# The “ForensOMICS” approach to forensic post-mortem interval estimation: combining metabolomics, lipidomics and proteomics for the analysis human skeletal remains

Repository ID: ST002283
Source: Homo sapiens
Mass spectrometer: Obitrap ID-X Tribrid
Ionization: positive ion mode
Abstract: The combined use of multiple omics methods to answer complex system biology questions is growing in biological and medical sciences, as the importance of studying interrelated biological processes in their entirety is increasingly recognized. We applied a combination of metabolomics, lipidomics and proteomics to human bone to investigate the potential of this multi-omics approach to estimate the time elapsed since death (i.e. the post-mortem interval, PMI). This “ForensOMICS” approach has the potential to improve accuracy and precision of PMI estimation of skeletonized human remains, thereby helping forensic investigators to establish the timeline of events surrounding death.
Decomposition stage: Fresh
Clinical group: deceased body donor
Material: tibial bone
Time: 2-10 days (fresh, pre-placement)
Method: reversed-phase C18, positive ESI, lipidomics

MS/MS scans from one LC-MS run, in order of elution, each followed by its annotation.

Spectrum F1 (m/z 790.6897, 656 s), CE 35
strong (>30%): 519.4407 [C33H59O4+] 547.4719 [C35H63O4+]
medium (5-30%): 89.0594 95.0852 [C7H11+] 133.0856 491.4109 [C31H55O4+]
weak (<5%): 109.1008 [C8H13+] 121.1008 [C9H13+] 135.1165 [C10H15+] 237.2209 [C16H29O+]
Likely formula C49H88O6 ([M+NH4]+, ion C49H92NO6+). Likely class: Glycerolipids.

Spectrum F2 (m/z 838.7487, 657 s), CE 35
strong (>30%): 523.4718 [C33H63O4+] 547.4720 565.4821 [C35H65O5+] 575.5027 593.5134 [C37H69O5+]
medium (5-30%): 95.0852 [C7H11+] 109.1008 [C8H13+] 467.3728 [C28H51O5+] 551.5032 [C35H67O4+] 770.6360
The ion is C51H100NO7+. Likely class: Glycerolipids.

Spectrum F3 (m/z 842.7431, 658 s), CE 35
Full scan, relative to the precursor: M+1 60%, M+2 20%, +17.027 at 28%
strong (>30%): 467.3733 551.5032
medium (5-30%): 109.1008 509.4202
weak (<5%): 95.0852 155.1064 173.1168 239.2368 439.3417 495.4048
Unassigned.
